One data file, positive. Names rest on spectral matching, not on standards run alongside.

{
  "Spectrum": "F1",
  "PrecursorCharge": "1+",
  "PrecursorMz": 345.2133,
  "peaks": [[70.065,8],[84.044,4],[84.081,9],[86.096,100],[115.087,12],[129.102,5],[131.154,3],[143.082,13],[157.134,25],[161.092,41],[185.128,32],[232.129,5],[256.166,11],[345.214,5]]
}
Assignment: Likely formula C15H28N4O5 ([M+H]+, ion C15H29N4O5+). Likely class: Polypeptides. RT = 2.9 min.
Peaks: 345.214: precursor; 256.166: C12H22N3O3+ loss of C3H7NO2; 232.129: C9H18N3O4+; 185.128: C9H17N2O2+; 161.092: C6H13N2O3+; 157.134: C8H17N2O+; 143.082: C6H11N2O2+; 129.102: C6H13N2O+; 115.087: C5H11N2O+; 86.096: C5H12N+; 84.081: C5H10N+; 70.065: C4H8N+
Candidates for C15H28N4O5 [M+H]+, with the chance of each: CC(C)CC(N)C(=O)NC(C)C(=O)NC(C)C(=O)NC(C)C(=O)O: 9%; CCC(C)C(NC(=O)C(C)N)C(=O)NC(C)C(=O)NC(C)C(=O)O (in silico): 6%; CC(C)CC(NC(=O)C(C)N)C(=O)NC(C)C(=O)NC(C)C(=O)O (in silico): 6%; none of these: 79%

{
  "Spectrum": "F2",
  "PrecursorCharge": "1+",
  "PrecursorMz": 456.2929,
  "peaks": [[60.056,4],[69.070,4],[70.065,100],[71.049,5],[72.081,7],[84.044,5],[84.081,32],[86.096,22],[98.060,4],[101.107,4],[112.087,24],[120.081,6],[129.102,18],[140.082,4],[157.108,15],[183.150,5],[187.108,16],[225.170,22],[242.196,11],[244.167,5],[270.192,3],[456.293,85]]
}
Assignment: Likely formula C20H37N7O5 ([M+H]+, ion C20H38N7O5+). Likely class: Polypeptides. RT = 2.9 min.
Peaks: 456.293: precursor; 225.170: C11H21N4O+; 187.108: C8H15N2O3+; 183.150: C10H19N2O+; 157.108: C6H13N4O+; 140.082: C6H10N3O+; 129.102: C6H13N2O+; 120.081: C8H10N+; 112.087: C5H10N3+; 101.107: C5H13N2+; 86.096: C5H12N+; 84.081: C5H10N+; 84.044: C4H6NO+; 72.081: C4H10N+; 71.049: C4H7O+; 70.065: C4H8N+
Candidates for C20H37N7O5 [M+H]+, with the chance of each: CCC(C)C(NC(=O)C(N)CCCNC(=N)N)C(=O)N1CCCC1C(=O)NC(C)C(=O)O (in silico): 10%; CC(C)CC(NC(=O)C(N)CCCNC(=N)N)C(=O)N1CCCC1C(=O)NC(C)C(=O)O (in silico): 3%; none of these: 87%

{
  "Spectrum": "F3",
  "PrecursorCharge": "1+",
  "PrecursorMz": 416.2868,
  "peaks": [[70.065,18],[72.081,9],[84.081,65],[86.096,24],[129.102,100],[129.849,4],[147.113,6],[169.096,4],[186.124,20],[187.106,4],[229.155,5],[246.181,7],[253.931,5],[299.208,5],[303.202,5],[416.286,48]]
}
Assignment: Likely formula C19H37N5O5 ([M+H]+, ion C19H38N5O5+). Likely class: Polypeptides. RT = 2.9 min.
Peaks: 416.286: precursor; 303.202: C13H27N4O4+; 299.208: C14H27N4O3+; 246.181: C11H24N3O3+; 229.155: C11H21N2O3+; 186.124: C8H16N3O2+; 169.096: C8H13N2O2+; 147.113: C6H15N2O2+; 129.102: C6H13N2O+; 86.096: C5H12N+; 84.081: C5H10N+; 72.081: C4H10N+; 70.065: C4H8N+

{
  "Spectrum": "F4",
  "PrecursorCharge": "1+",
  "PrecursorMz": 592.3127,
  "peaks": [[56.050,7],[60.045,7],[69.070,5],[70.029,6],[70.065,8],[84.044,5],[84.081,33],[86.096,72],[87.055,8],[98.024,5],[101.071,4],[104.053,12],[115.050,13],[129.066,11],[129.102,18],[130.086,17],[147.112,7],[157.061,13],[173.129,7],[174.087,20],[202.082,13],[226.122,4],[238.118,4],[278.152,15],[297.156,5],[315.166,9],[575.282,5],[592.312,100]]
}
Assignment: Likely formula C24H45N7O8S ([M+H]+, ion C24H46N7O8S+). Likely class: Polypeptides. RT = 2.9 min.
Peaks: 592.312: precursor; 315.166: C13H23N4O5+; 202.082: C7H12N3O4+; 174.087: C6H12N3O3+; 173.129: C8H17N2O2+; 157.061: C6H9N2O3+; 147.112: C6H15N2O2+; 130.086: C6H12NO2+; 129.102: C6H13N2O+; 129.066: C5H9N2O2+; 115.050: C4H7N2O2+; 104.053: C4H10NS+; 101.071: C4H9N2O+; 98.024: C4H4NO2+; 87.055: C3H7N2O+; 86.096: C5H12N+; 84.081: C5H10N+; 84.044: C4H6NO+; 70.065: C4H8N+; 70.029: C3H4NO+; 69.070: C5H9+; 60.045: C2H6NO+; 56.050: C3H6N+
Candidates for C24H45N7O8S [M+H]+, with the chance of each: CCC(C)C(NC(=O)C(CO)NC(=O)C(N)CC(N)=O)C(=O)NC(CCSC)C(=O)NC(CCCCN)C(=O)O: 44%; none of these: 56%

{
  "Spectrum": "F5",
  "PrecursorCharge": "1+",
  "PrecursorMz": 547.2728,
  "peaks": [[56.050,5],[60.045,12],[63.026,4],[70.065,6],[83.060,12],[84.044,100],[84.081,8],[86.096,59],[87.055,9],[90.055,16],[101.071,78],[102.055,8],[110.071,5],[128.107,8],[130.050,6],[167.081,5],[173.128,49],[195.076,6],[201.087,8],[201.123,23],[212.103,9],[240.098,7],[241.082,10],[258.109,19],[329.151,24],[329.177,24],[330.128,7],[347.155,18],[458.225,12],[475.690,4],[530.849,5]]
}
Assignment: Likely formula C22H38N6O10 ([M+H]+, ion C22H39N6O10+). Likely class: Carboxylic acids and derivatives. RT = 3.0 min.
Peaks: 458.225: C19H32N5O8+ loss of C3H7NO2; 329.177: C9H25N6O7+; 258.109: C10H16N3O5+; 240.098: C10H14N3O4+; 212.103: C9H14N3O3+; 201.123: C9H17N2O3+; 201.087: C8H13N2O4+; 195.076: C9H11N2O3+; 173.128: C8H17N2O2+; 167.081: C8H11N2O2+; 130.050: C5H8NO3+; 128.107: C7H14NO+; 110.071: C5H8N3+; 102.055: C4H8NO2+; 101.071: C4H9N2O+; 90.055: C3H8NO2+; 87.055: C3H7N2O+; 86.096: C5H12N+; 84.081: C5H10N+; 84.044: C4H6NO+; 83.060: C4H7N2+; 70.065: C4H8N+; 60.045: C2H6NO+; 56.050: C3H6N+
Candidates for C22H38N6O10 [M+H]+, with the chance of each: CC(C)CC(NC(=O)C(N)CO)C(=O)NC(CCC(N)=O)C(=O)NC(CCC(=O)O)C(=O)NC(C)C(=O)O (in silico): 17%; none of these: 83%

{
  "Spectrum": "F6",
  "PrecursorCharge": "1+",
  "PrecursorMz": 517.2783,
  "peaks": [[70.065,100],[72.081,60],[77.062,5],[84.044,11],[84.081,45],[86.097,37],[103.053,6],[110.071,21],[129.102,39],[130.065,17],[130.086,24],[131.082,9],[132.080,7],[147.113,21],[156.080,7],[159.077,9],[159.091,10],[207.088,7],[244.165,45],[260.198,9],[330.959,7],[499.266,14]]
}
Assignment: Likely formula C25H36N6O6 ([M+H]+, ion C25H37N6O6+). Likely class: Polypeptides. RT = 3.0 min.
Peaks: 499.266: C25H35N6O5+ loss of H2O; 244.165: C11H22N3O3+; 207.088: C9H11N4O2+; 159.091: C10H11N2+; 159.077: C6H11N2O3+; 147.113: C6H15N2O2+; 132.080: C9H10N+; 131.082: C5H11N2O2+; 130.086: C6H12NO2+; 130.065: C9H8N+; 129.102: C6H13N2O+; 110.071: C5H8N3+; 86.097: C5H12N+; 84.081: C5H10N+; 84.044: C4H6NO+; 72.081: C4H10N+; 70.065: C4H8N+
Candidates for C25H36N6O6 [M+H]+, with the chance of each: NCCCCC(NC(=O)C1CCCN1C(=O)C(CO)NC(=O)C(N)Cc1c[nH]c2ccccc12)C(=O)O (in silico): 20%; none of these: 80%

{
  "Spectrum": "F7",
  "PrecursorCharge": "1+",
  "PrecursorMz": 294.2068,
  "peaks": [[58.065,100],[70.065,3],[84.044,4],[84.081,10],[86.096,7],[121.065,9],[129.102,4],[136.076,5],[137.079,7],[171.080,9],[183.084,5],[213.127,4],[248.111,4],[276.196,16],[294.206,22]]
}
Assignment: Likely formula C17H27NO3 ([M+H]+, ion C17H28NO3+). Likely class: Phenol ethers. RT = 3.1 min.
Peaks: 294.206: precursor; 276.196: C17H26NO2+ loss of H2O; 213.127: C15H17O+ loss of C2H11NO2; 136.076: C8H10NO+; 121.065: C8H9O+; 86.096: C5H12N+; 84.081: C5H10N+; 84.044: C4H6NO+; 58.065: C3H8N+
Candidates for C17H27NO3 [M+H]+, with the chance of each: COc1ccc(C(CN(C)C)C2(O)CCCC(O)C2)cc1: 10%; Venlafaxine N-Oxide, COc1ccc(C(C[N+](C)(C)[O-])C2(O)CCCCC2)cc1: 6%; COc1ccc(C(CN(C)C)C2(O)CCC(O)CC2)cc1: 5%; CC1=C2CCC(C)(O)C2C2OC(=O)C(CN(C)C)C2CC1: 4%; COc1ccc(C(CN(C)C)C2(O)CCCCC2O)cc1 (in silico): 3%; none of these: 72%

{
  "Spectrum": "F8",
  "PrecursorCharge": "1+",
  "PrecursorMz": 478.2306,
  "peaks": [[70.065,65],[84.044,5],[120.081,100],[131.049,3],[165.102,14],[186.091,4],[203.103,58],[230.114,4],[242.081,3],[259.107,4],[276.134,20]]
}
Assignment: Likely formula C22H31N5O7 ([M+H]+, ion C22H32N5O7+). Likely class: Polypeptides. RT = 3.1 min.
Peaks: 276.134: C14H18N3O3+; 259.107: C14H15N2O3+; 203.103: C8H15N2O4+; 165.102: C9H13N2O+; 120.081: C8H10N+; 84.044: C4H6NO+; 70.065: C4H8N+
Candidates for C22H31N5O7 [M+H]+, with the chance of each: NC(=O)CCC(NC(=O)C(N)Cc1ccccc1)C(=O)N1CCCC1C(=O)NC(CO)C(=O)O (in silico): 21%; none of these: 79%

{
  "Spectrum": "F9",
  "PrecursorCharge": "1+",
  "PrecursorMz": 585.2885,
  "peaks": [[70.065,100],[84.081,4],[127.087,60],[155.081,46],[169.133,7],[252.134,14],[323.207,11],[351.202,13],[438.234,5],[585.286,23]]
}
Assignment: Likely formula C25H40N6O10 ([M+H]+, ion C25H41N6O10+). Likely class: Polypeptides. RT = 3.1 min.
Peaks: 585.286: precursor; 252.134: C12H18N3O3+; 169.133: C9H17N2O+; 155.081: C7H11N2O2+; 127.087: C6H11N2O+; 70.065: C4H8N+
Candidates for C25H40N6O10 [M+H]+, with the chance of each: CC(C)C(NC(=O)C1CCCN1C(=O)C1CCCN1C(=O)CN)C(=O)NC(CO)C(=O)NC(CCC(=O)O)C(=O)O (in silico): 21%; none of these: 79%

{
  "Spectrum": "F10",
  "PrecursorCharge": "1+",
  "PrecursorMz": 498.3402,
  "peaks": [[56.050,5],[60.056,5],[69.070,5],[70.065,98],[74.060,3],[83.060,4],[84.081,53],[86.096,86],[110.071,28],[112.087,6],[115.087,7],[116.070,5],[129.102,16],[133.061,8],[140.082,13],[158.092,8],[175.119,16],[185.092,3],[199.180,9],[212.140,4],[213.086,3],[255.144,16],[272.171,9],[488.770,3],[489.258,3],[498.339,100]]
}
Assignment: Likely formula C23H43N7O5 ([M+H]+, ion C23H44N7O5+). Likely class: Polypeptides. RT = 3.1 min.
Peaks: 498.339: precursor; 272.171: C11H22N5O3+; 255.144: C9H17N7O2+•; 199.180: C11H23N2O+; 175.119: C6H15N4O2+; 158.092: C6H12N3O2+; 140.082: C6H10N3O+; 133.061: C4H9N2O3+; 129.102: C6H13N2O+; 116.070: C5H10NO2+; 115.087: C5H11N2O+; 112.087: C5H10N3+; 110.071: C5H8N3+; 86.096: C5H12N+; 84.081: C5H10N+; 83.060: C4H7N2+; 70.065: C4H8N+; 69.070: C5H9+; 56.050: C3H6N+
Candidates for C23H43N7O5 [M+H]+, with the chance of each: CCC(C)C(N)C(=O)NC(C(=O)N1CCCC1C(=O)NC(CCCNC(=N)N)C(=O)O)C(C)CC (in silico): 6%; CCC(C)C(NC(=O)C(N)CC(C)C)C(=O)N1CCCC1C(=O)NC(CCCNC(=N)N)C(=O)O (in silico): 4%; CCC(C)C(N)C(=O)NC(CC(C)C)C(=O)N1CCCC1C(=O)NC(CCCNC(=N)N)C(=O)O (in silico): 4%; none of these: 86%

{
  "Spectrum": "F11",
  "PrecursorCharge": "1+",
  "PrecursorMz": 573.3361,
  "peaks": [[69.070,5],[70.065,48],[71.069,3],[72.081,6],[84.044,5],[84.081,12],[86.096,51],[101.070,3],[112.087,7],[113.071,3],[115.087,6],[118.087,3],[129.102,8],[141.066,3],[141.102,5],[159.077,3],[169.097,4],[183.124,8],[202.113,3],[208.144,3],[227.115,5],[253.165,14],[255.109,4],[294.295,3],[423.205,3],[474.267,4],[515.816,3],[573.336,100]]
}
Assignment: Likely formula C24H44N8O8 ([M+H]+, ion C24H45N8O8+). Likely class: Carboxylic acids and derivatives. RT = 3.2 min.
Peaks: 573.336: precursor; 474.267: C19H36N7O7+ loss of C5H9NO; 227.115: C9H15N4O3+; 208.144: C11H18N3O+; 183.124: C8H15N4O+; 169.097: C8H13N2O2+; 159.077: C6H11N2O3+; 141.102: C7H13N2O+; 141.066: C6H9N2O2+; 129.102: C6H13N2O+; 118.087: C5H12NO2+; 115.087: C5H11N2O+; 113.071: C5H9N2O+; 112.087: C5H10N3+; 101.070: C4H9N2O+; 86.096: C5H12N+; 84.081: C5H10N+; 84.044: C4H6NO+; 72.081: C4H10N+; 70.065: C4H8N+; 69.070: C5H9+
Candidates for C24H44N8O8 [M+H]+, with the chance of each: CCC(C)C(N)C(=O)NC(CCCNC(=N)N)C(=O)NC(CC(=O)O)C(=O)NC(C)C(=O)NC(C(=O)O)C(C)C (in silico): 19%; none of these: 81%

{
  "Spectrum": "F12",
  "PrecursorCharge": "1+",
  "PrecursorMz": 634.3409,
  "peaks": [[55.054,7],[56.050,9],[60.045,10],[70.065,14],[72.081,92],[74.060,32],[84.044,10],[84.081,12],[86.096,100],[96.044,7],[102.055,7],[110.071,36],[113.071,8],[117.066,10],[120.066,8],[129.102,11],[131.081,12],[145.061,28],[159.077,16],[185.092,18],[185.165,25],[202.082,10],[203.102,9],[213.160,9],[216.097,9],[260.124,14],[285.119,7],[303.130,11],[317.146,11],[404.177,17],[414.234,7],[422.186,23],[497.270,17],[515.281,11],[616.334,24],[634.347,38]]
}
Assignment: Likely formula C26H47N7O11 ([M+H]+, ion C26H48N7O11+). Likely class: Polypeptides. RT = 3.2 min.
Peaks: 634.347: precursor; 515.281: C22H39N6O8+; 404.177: C15H26N5O8+; 317.146: C12H21N4O6+; 303.130: C11H19N4O6+; 260.124: C10H18N3O5+; 216.097: C8H14N3O4+; 213.160: C11H21N2O2+; 203.102: C8H15N2O4+; 202.082: C7H12N3O4+; 185.165: C10H21N2O+; 185.092: C8H13N2O3+; 159.077: C6H11N2O3+; 145.061: C5H9N2O3+; 131.081: C5H11N2O2+; 129.102: C6H13N2O+; 120.066: C4H10NO3+; 117.066: C4H9N2O2+; 113.071: C5H9N2O+; 110.071: C5H8N3+; 102.055: C4H8NO2+; 96.044: C5H6NO+; 86.096: C5H12N+; 84.081: C5H10N+; 84.044: C4H6NO+; 74.060: C3H8NO+; 72.081: C4H10N+; 70.065: C4H8N+; 60.045: C2H6NO+; 56.050: C3H6N+; 55.054: C4H7+

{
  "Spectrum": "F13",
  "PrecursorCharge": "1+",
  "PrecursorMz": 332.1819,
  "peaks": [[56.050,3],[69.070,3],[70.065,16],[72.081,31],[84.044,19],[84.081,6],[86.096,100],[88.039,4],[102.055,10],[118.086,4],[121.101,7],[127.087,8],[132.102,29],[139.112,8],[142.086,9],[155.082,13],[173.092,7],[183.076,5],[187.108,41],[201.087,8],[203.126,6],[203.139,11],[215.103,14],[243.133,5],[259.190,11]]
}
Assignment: Likely formula C14H25N3O6 ([M+H]+, ion C14H26N3O6+). RT = 3.2 min.
Peaks: 243.133: C11H19N2O4+ loss of C3H7NO2; 215.103: C9H15N2O4+; 203.139: C9H19N2O3+; 201.087: C8H13N2O4+; 187.108: C8H15N2O3+; 183.076: C8H11N2O3+; 173.092: C7H13N2O3+; 155.082: C7H11N2O2+; 142.086: C7H12NO2+; 139.112: C9H15O+; 132.102: C6H14NO2+; 127.087: C6H11N2O+; 121.101: C9H13+; 118.086: C5H12NO2+; 102.055: C4H8NO2+; 88.039: C3H6NO2+; 86.096: C5H12N+; 84.081: C5H10N+; 84.044: C4H6NO+; 72.081: C4H10N+; 70.065: C4H8N+

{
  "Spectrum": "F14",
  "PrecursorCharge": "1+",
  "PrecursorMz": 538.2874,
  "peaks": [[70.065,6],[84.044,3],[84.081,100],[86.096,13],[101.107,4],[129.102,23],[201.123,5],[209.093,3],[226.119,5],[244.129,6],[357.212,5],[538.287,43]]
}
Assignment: Likely formula C25H39N5O8 ([M+H]+, ion C25H40N5O8+). Likely class: Polypeptides. RT = 3.2 min.
Peaks: 538.287: precursor; 357.212: C16H29N4O5+; 244.129: C10H18N3O4+; 226.119: C10H16N3O3+; 201.123: C9H17N2O3+; 129.102: C6H13N2O+; 86.096: C5H12N+; 84.081: C5H10N+; 70.065: C4H8N+
Candidates for C25H39N5O8 [M+H]+, with the chance of each: CC(C)CC(NC(=O)C(CC(=O)O)NC(=O)C(N)CCCCN)C(=O)NC(Cc1ccc(O)cc1)C(=O)O (in silico): 17%; CCC(C)C(NC(=O)C(CC(=O)O)NC(=O)C(N)CCCCN)C(=O)NC(Cc1ccc(O)cc1)C(=O)O (in silico): 4%; none of these: 79%

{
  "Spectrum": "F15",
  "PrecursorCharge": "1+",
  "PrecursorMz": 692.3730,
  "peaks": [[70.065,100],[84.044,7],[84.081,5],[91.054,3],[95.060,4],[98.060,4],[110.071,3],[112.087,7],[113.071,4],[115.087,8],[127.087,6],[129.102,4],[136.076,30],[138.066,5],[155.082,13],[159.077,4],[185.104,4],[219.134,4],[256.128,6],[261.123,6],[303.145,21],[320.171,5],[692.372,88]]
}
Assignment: Ion formula C31H50N9O9+; adduct and structure open. Likely class: Polypeptides. RT = 3.2 min.
Peaks: 692.372: precursor; 303.145: C15H19N4O3+; 261.123: C14H17N2O3+; 256.128: C11H18N3O4+; 155.082: C7H11N2O2+; 138.066: C6H8N3O+; 136.076: C8H10NO+; 129.102: C6H13N2O+; 127.087: C6H11N2O+; 115.087: C5H11N2O+; 112.087: C5H10N3+; 95.060: C5H7N2+; 84.081: C5H10N+; 84.044: C4H6NO+; 70.065: C4H8N+

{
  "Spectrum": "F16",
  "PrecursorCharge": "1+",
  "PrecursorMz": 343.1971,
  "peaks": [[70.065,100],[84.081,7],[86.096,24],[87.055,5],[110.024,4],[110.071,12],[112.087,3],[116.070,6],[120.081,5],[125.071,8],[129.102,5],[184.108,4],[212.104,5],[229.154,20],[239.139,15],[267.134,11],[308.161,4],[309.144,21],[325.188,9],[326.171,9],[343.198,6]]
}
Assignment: Likely formula C15H26N4O5 ([M+H]+, ion C15H27N4O5+). Likely class: Carboxylic acids and derivatives. RT = 3.2 min.
Peaks: 343.198: precursor; 326.171: C15H24N3O5+ loss of NH3; 325.188: C15H25N4O4+ loss of H2O; 267.134: C13H19N2O4+ loss of C2H8N2O; 239.139: C12H19N2O3+; 229.154: C11H21N2O3+; 184.108: C8H14N3O2+; 129.102: C6H13N2O+; 125.071: C6H9N2O+; 120.081: C8H10N+; 116.070: C5H10NO2+; 110.071: C5H8N3+; 110.024: C5H4NO2+; 87.055: C3H7N2O+; 86.096: C5H12N+; 84.081: C5H10N+; 70.065: C4H8N+
Candidates for C15H26N4O5 [M+H]+, with the chance of each: Asn-Ile-Pro, CCC(C)C(NC(=O)C(N)CC(N)=O)C(=O)N1CCCC1C(=O)O: 12%; Asn-Leu-Pro, CC(C)CC(NC(=O)C(N)CC(N)=O)C(=O)N1CCCC1C(=O)O: 5%; none of these: 83%

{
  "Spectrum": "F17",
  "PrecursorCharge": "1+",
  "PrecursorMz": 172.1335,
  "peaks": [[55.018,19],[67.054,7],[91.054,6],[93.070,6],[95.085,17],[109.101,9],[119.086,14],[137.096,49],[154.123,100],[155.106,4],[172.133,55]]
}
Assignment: [M+H]+ of gabapentin (C9H17NO2); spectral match. C1CCCCC1(CN)CC(=O)O Isomers are not excluded. Belongs to Organic acids and derivatives > Carboxylic acids and derivatives. RT = 3.2 min.
Peaks: 172.133: precursor; 155.106: C9H15O2+ loss of NH3; 154.123: C9H16NO+ loss of H2O; 137.096: C9H13O+ loss of H2O + NH3; 119.086: C9H11+ loss of 2 H2O + NH3; 109.101: C8H13+ loss of CH5NO2; 95.085: C7H11+ loss of C2H7NO2; 93.070: C7H9+ loss of C2H9NO2; 91.054: C7H7+ loss of C2H11NO2; 67.054: C5H7+; 55.018: C3H3O+

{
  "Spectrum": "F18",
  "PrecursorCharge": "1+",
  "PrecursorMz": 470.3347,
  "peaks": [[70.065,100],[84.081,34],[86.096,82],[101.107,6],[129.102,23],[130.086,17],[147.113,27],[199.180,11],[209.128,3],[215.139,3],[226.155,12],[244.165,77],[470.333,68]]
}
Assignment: Ion formula C23H44N5O5+; adduct and structure open. Likely class: Polypeptides. RT = 3.3 min.
Peaks: 470.333: precursor; 244.165: C11H22N3O3+; 226.155: C11H20N3O2+; 199.180: C11H23N2O+; 147.113: C6H15N2O2+; 130.086: C6H12NO2+; 129.102: C6H13N2O+; 101.107: C5H13N2+; 86.096: C5H12N+; 84.081: C5H10N+; 70.065: C4H8N+

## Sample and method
Source: Homo sapiens
MS platform: Q Exactive
Run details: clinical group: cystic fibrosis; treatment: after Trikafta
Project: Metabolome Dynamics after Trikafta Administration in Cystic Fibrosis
Keywords: Cystic fibrosis, TRIKAFTA
